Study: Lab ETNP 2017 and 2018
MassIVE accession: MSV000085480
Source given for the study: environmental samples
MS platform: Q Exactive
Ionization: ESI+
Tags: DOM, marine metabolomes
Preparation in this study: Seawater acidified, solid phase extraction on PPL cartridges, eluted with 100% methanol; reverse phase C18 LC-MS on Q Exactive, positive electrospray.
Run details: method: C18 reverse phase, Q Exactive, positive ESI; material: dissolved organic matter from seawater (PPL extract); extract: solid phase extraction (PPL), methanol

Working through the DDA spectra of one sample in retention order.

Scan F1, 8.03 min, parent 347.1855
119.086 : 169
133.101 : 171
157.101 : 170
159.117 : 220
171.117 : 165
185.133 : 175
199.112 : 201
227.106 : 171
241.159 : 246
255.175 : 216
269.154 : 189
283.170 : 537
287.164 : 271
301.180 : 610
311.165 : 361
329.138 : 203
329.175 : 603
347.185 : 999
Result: Ion formula C20H27O5+; adduct and structure open.
Assigned peaks: m/z 119.086 C9H11+ | m/z 133.101 C10H13+ | m/z 157.101 C12H13+ | m/z 159.117 C12H15+ | m/z 171.117 C13H15+ | m/z 185.133 C14H17+ | m/z 199.112 C14H15O+ | m/z 227.106 C15H15O2+ | m/z 241.159 C17H21O+ | m/z 255.175 C18H23O+ | m/z 269.154 C18H21O2+ | m/z 283.170 C19H23O2+ | m/z 287.164 C18H23O3+ | m/z 301.180 C19H25O3+ | m/z 311.165 C20H23O3+ | m/z 329.175 C20H25O4+ | m/z 347.185 C20H27O5+ precursor

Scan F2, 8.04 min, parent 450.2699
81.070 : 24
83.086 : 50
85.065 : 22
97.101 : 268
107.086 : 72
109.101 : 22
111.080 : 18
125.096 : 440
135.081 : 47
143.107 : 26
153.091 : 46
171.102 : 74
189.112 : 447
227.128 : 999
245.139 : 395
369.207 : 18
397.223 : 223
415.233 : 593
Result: Tentative composition C21H40NO9+.
Assigned peaks: m/z 83.086 C6H11+ | m/z 97.101 C7H13+ | m/z 107.086 C8H11+ | m/z 125.096 C8H13O+ | m/z 135.081 C9H11O+ | m/z 153.091 C9H13O2+ | m/z 171.102 C9H15O3+ | m/z 189.112 C9H17O4+ | m/z 227.128 C12H19O4+ | m/z 245.139 C12H21O5+ | m/z 397.223 C21H33O7+ | m/z 415.233 C21H35O8+

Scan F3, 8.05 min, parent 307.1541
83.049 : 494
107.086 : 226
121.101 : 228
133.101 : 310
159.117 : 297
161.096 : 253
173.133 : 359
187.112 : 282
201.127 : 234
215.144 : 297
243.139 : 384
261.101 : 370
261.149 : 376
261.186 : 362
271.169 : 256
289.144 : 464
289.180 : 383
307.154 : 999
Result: Likely formula C17H22O5 ([M+H]+, ion C17H23O5+).
Assigned peaks: m/z 83.049 C5H7O+ | m/z 107.086 C8H11+ | m/z 121.101 C9H13+ | m/z 133.101 C10H13+ | m/z 159.117 C12H15+ | m/z 161.096 C11H13O+ | m/z 173.133 C13H17+ | m/z 187.112 C13H15O+ | m/z 201.127 C14H17O+ | m/z 215.144 C15H19O+ | m/z 243.139 C16H19O2+ | m/z 261.149 C16H21O3+ | m/z 289.144 C17H21O4+ | m/z 307.154 C17H23O5+ precursor

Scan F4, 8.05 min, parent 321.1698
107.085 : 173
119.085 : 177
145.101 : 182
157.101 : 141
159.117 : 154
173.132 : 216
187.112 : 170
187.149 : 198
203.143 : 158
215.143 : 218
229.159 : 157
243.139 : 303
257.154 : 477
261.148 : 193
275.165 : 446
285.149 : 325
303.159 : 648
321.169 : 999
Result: Likely formula C18H24O5 ([M+H]+, ion C18H25O5+).
Assigned peaks: m/z 107.085 C8H11+ | m/z 119.085 C9H11+ | m/z 145.101 C11H13+ | m/z 157.101 C12H13+ | m/z 159.117 C12H15+ | m/z 173.132 C13H17+ | m/z 187.112 C13H15O+ | m/z 187.149 C14H19+ | m/z 203.143 C14H19O+ | m/z 215.143 C15H19O+ | m/z 229.159 C16H21O+ | m/z 243.139 C16H19O2+ | m/z 257.154 C17H21O2+ | m/z 261.148 C16H21O3+ | m/z 275.165 C17H23O3+ | m/z 285.149 C18H21O3+ | m/z 303.159 C18H23O4+ | m/z 321.169 C18H25O5+ precursor

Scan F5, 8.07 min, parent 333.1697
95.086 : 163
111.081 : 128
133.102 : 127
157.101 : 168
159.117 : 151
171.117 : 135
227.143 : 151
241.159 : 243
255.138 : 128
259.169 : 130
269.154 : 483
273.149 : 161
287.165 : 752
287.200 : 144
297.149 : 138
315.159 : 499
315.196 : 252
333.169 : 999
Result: Ion formula C19H25O5+; adduct and structure open.
Assigned peaks: m/z 95.086 C7H11+ | m/z 111.081 C7H11O+ | m/z 133.102 C10H13+ | m/z 157.101 C12H13+ | m/z 159.117 C12H15+ | m/z 171.117 C13H15+ | m/z 227.143 C16H19O+ | m/z 241.159 C17H21O+ | m/z 255.138 C17H19O2+ | m/z 259.169 C17H23O2+ | m/z 269.154 C18H21O2+ | m/z 273.149 C17H21O3+ | m/z 287.165 C18H23O3+ | m/z 297.149 C19H21O3+ | m/z 315.159 C19H23O4+ | m/z 333.169 C19H25O5+ precursor

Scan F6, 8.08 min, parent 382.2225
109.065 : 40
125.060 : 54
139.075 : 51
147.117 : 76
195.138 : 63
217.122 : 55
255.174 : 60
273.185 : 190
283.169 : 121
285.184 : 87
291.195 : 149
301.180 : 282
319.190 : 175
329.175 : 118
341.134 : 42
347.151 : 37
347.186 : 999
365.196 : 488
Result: Likely formula C20H28O6 ([M+NH4]+, ion C20H32NO6+).
Assigned peaks: m/z 109.065 C7H9O+ | m/z 125.060 C7H9O2+ | m/z 139.075 C8H11O2+ | m/z 147.117 C11H15+ | m/z 195.138 C12H19O2+ | m/z 217.122 C14H17O2+ | m/z 255.174 C18H23O+ | m/z 273.185 C18H25O2+ | m/z 283.169 C19H23O2+ | m/z 291.195 C18H27O3+ | m/z 301.180 C19H25O3+ | m/z 319.190 C19H27O4+ | m/z 329.175 C20H25O4+ | m/z 347.186 C20H27O5+ | m/z 365.196 C20H29O6+

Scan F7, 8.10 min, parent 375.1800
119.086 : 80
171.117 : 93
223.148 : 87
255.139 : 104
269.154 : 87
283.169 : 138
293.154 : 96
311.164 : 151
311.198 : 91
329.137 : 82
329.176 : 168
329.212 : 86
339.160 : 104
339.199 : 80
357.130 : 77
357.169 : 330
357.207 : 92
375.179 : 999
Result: Ion formula C21H27O6+; adduct and structure open.
Assigned peaks: m/z 119.086 C9H11+ | m/z 171.117 C13H15+ | m/z 223.148 C17H19+ | m/z 255.139 C17H19O2+ | m/z 269.154 C18H21O2+ | m/z 283.169 C19H23O2+ | m/z 293.154 C20H21O2+ | m/z 311.164 C20H23O3+ | m/z 329.176 C20H25O4+ | m/z 339.160 C21H23O4+ | m/z 357.169 C21H25O5+ | m/z 375.179 C21H27O6+ precursor

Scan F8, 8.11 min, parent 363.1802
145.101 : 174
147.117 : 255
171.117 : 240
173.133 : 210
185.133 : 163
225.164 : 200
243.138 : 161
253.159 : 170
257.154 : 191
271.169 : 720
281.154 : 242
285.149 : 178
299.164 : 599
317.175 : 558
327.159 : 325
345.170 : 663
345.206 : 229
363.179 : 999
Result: Likely formula C20H26O6 ([M+H]+, ion C20H27O6+).
Assigned peaks: m/z 145.101 C11H13+ | m/z 147.117 C11H15+ | m/z 171.117 C13H15+ | m/z 173.133 C13H17+ | m/z 185.133 C14H17+ | m/z 225.164 C17H21+ | m/z 243.138 C16H19O2+ | m/z 253.159 C18H21O+ | m/z 257.154 C17H21O2+ | m/z 271.169 C18H23O2+ | m/z 281.154 C19H21O2+ | m/z 285.149 C18H21O3+ | m/z 299.164 C19H23O3+ | m/z 317.175 C19H25O4+ | m/z 327.159 C20H23O4+ | m/z 345.170 C20H25O5+ | m/z 363.179 C20H27O6+ precursor

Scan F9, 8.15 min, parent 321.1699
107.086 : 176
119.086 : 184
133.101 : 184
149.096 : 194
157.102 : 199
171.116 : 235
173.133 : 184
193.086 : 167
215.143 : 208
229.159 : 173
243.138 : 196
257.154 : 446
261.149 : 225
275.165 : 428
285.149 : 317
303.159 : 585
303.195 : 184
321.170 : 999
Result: Ion formula C18H25O5+; adduct and structure open.
Assigned peaks: m/z 107.086 C8H11+ | m/z 119.086 C9H11+ | m/z 133.101 C10H13+ | m/z 149.096 C10H13O+ | m/z 157.102 C12H13+ | m/z 171.116 C13H15+ | m/z 173.133 C13H17+ | m/z 193.086 C11H13O3+ | m/z 215.143 C15H19O+ | m/z 229.159 C16H21O+ | m/z 243.138 C16H19O2+ | m/z 257.154 C17H21O2+ | m/z 261.149 C16H21O3+ | m/z 275.165 C17H23O3+ | m/z 285.149 C18H21O3+ | m/z 303.159 C18H23O4+ | m/z 321.170 C18H25O5+ precursor

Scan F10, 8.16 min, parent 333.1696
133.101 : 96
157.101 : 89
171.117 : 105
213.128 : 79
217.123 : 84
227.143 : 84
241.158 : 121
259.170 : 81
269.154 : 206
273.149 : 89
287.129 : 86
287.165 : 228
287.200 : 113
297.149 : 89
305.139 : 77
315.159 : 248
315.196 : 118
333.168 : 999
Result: Ion formula C19H25O5+; adduct and structure open.
Assigned peaks: m/z 133.101 C10H13+ | m/z 157.101 C12H13+ | m/z 171.117 C13H15+ | m/z 213.128 C15H17O+ | m/z 217.123 C14H17O2+ | m/z 227.143 C16H19O+ | m/z 241.158 C17H21O+ | m/z 259.170 C17H23O2+ | m/z 269.154 C18H21O2+ | m/z 273.149 C17H21O3+ | m/z 287.129 C17H19O4+ | m/z 287.165 C18H23O3+ | m/z 297.149 C19H21O3+ | m/z 305.139 C17H21O5+ | m/z 315.159 C19H23O4+ | m/z 333.168 C19H25O5+ precursor

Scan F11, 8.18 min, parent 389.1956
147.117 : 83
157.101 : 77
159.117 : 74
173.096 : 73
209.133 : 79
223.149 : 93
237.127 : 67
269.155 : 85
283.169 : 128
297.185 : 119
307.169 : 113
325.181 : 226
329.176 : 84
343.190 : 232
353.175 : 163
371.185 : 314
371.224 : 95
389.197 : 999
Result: Ion formula C22H29O6+; adduct and structure open.
Assigned peaks: m/z 147.117 C11H15+ | m/z 157.101 C12H13+ | m/z 159.117 C12H15+ | m/z 173.096 C12H13O+ | m/z 209.133 C16H17+ | m/z 223.149 C17H19+ | m/z 237.127 C17H17O+ | m/z 283.169 C19H23O2+ | m/z 297.185 C20H25O2+ | m/z 307.169 C21H23O2+ | m/z 325.181 C21H25O3+ | m/z 329.176 C20H25O4+ | m/z 343.190 C21H27O4+ | m/z 353.175 C22H25O4+ | m/z 371.185 C22H27O5+ | m/z 389.197 C22H29O6+ precursor

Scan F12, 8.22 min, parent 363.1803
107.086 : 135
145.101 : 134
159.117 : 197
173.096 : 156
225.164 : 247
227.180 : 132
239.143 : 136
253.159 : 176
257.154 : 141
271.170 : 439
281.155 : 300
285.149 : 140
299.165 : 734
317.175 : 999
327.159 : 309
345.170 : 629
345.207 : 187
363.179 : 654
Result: Likely formula C20H26O6 ([M+H]+, ion C20H27O6+).
Assigned peaks: m/z 107.086 C8H11+ | m/z 145.101 C11H13+ | m/z 159.117 C12H15+ | m/z 173.096 C12H13O+ | m/z 225.164 C17H21+ | m/z 227.180 C17H23+ | m/z 239.143 C17H19O+ | m/z 253.159 C18H21O+ | m/z 257.154 C17H21O2+ | m/z 271.170 C18H23O2+ | m/z 285.149 C18H21O3+ | m/z 299.165 C19H23O3+ | m/z 317.175 C19H25O4+ | m/z 327.159 C20H23O4+ | m/z 345.170 C20H25O5+ | m/z 363.179 C20H27O6+ precursor

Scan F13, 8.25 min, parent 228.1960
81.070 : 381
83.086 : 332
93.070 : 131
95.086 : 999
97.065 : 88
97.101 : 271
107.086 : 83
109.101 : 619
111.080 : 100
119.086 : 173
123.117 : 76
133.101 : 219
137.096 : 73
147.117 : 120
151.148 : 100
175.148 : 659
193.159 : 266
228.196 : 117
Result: Ion formula C13H26NO2+; adduct and structure open. Class: Fatty Acyls.
Assigned peaks: m/z 81.070 C6H9+ | m/z 83.086 C6H11+ | m/z 93.070 C7H9+ | m/z 95.086 C7H11+ | m/z 97.065 C6H9O+ | m/z 97.101 C7H13+ | m/z 107.086 C8H11+ | m/z 109.101 C8H13+ | m/z 111.080 C7H11O+ | m/z 119.086 C9H11+ | m/z 123.117 C9H15+ | m/z 133.101 C10H13+ | m/z 147.117 C11H15+ | m/z 151.148 C11H19+ | m/z 175.148 C13H19+ | m/z 193.159 C13H21O+ | m/z 228.196 C13H26NO2+ precursor

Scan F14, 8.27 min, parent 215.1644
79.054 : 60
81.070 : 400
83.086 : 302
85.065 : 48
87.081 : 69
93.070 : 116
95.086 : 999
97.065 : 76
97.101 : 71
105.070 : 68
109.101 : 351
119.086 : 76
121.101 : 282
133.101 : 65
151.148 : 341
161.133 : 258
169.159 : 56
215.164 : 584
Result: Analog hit: 3-Hydroxydecanoic acid | CCCCCCCC(O)CC(=O)O | [M+H]+ | delta +26.0157 | +C2H2. That gives C12H22O3 ([M+H]+). The link is tentative.
Assigned peaks: m/z 79.054 C6H7+ | m/z 81.070 C6H9+ | m/z 83.086 C6H11+ | m/z 85.065 C5H9O+ | m/z 87.081 C5H11O+ | m/z 93.070 C7H9+ | m/z 95.086 C7H11+ | m/z 97.065 C6H9O+ | m/z 97.101 C7H13+ | m/z 105.070 C8H9+ | m/z 109.101 C8H13+ | m/z 119.086 C9H11+ | m/z 121.101 C9H13+ | m/z 133.101 C10H13+ | m/z 161.133 C12H17+ | m/z 215.164 C12H23O3+ precursor

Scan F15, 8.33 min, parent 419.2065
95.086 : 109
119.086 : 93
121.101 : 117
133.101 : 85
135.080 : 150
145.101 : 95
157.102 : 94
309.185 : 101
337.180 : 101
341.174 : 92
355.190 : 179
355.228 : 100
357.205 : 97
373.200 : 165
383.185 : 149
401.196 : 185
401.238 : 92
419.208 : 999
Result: Ion formula C23H31O7+; adduct and structure open.
Assigned peaks: m/z 95.086 C7H11+ | m/z 119.086 C9H11+ | m/z 121.101 C9H13+ | m/z 133.101 C10H13+ | m/z 135.080 C9H11O+ | m/z 145.101 C11H13+ | m/z 157.102 C12H13+ | m/z 309.185 C21H25O2+ | m/z 337.180 C22H25O3+ | m/z 341.174 C21H25O4+ | m/z 355.190 C22H27O4+ | m/z 373.200 C22H29O5+ | m/z 383.185 C23H27O5+ | m/z 401.196 C23H29O6+ | m/z 419.208 C23H31O7+ precursor

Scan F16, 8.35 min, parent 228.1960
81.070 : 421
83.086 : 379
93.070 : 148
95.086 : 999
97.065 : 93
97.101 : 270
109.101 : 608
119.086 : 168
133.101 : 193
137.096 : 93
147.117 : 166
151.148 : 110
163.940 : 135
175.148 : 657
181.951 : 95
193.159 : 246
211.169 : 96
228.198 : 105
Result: Ion formula C13H26NO2+; adduct and structure open. Class: Fatty Acyls.
Assigned peaks: m/z 81.070 C6H9+ | m/z 83.086 C6H11+ | m/z 93.070 C7H9+ | m/z 95.086 C7H11+ | m/z 97.065 C6H9O+ | m/z 97.101 C7H13+ | m/z 109.101 C8H13+ | m/z 119.086 C9H11+ | m/z 133.101 C10H13+ | m/z 147.117 C11H15+ | m/z 151.148 C11H19+ | m/z 175.148 C13H19+ | m/z 193.159 C13H21O+ | m/z 211.169 C13H23O2+ | m/z 228.198 C13H26NO2+ precursor

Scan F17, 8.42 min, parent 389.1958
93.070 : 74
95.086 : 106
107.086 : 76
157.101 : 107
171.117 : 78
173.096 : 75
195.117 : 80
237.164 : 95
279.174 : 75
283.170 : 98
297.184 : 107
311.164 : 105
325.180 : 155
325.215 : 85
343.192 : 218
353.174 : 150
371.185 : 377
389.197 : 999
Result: Ion formula C22H29O6+; adduct and structure open.
Assigned peaks: m/z 93.070 C7H9+ | m/z 95.086 C7H11+ | m/z 107.086 C8H11+ | m/z 157.101 C12H13+ | m/z 171.117 C13H15+ | m/z 173.096 C12H13O+ | m/z 195.117 C15H15+ | m/z 237.164 C18H21+ | m/z 279.174 C20H23O+ | m/z 283.170 C19H23O2+ | m/z 297.184 C20H25O2+ | m/z 311.164 C20H23O3+ | m/z 325.180 C21H25O3+ | m/z 353.174 C22H25O4+ | m/z 371.185 C22H27O5+ | m/z 389.197 C22H29O6+ precursor

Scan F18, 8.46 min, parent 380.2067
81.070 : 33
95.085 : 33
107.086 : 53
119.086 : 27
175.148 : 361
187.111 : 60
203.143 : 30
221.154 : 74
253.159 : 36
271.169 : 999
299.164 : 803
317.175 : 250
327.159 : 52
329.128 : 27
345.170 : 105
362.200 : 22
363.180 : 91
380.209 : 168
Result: Ion formula C20H30NO6+; adduct and structure open.
Assigned peaks: m/z 107.086 C8H11+ | m/z 175.148 C13H19+ | m/z 187.111 C13H15O+ | m/z 221.154 C14H21O2+ | m/z 271.169 C18H23O2+ | m/z 299.164 C19H23O3+ | m/z 317.175 C19H25O4+ | m/z 327.159 C20H23O4+ | m/z 345.170 C20H25O5+ | m/z 363.180 C20H27O6+ | m/z 380.209 C20H30NO6+ precursor

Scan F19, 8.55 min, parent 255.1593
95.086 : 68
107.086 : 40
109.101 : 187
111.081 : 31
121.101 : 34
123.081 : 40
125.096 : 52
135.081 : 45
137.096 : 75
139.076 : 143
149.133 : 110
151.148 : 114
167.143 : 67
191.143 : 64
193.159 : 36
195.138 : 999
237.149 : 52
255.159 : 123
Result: Ion formula C14H23O4+; adduct and structure open.
Assigned peaks: m/z 95.086 C7H11+ | m/z 107.086 C8H11+ | m/z 109.101 C8H13+ | m/z 125.096 C8H13O+ | m/z 135.081 C9H11O+ | m/z 137.096 C9H13O+ | m/z 139.076 C8H11O2+ | m/z 149.133 C11H17+ | m/z 151.148 C11H19+ | m/z 167.143 C11H19O+ | m/z 191.143 C13H19O+ | m/z 195.138 C12H19O2+ | m/z 237.149 C14H21O3+ | m/z 255.159 C14H23O4+ precursor

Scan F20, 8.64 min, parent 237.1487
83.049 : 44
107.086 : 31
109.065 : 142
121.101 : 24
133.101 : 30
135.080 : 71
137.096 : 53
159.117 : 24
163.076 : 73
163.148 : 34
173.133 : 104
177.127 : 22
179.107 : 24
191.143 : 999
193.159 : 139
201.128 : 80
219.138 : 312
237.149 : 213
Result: Likely formula C14H20O3 ([M+H]+, ion C14H21O3+).
Assigned peaks: m/z 83.049 C5H7O+ | m/z 109.065 C7H9O+ | m/z 135.080 C9H11O+ | m/z 137.096 C9H13O+ | m/z 163.076 C10H11O2+ | m/z 173.133 C13H17+ | m/z 191.143 C13H19O+ | m/z 193.159 C13H21O+ | m/z 201.128 C14H17O+ | m/z 219.138 C14H19O2+ | m/z 237.149 C14H21O3+ precursor
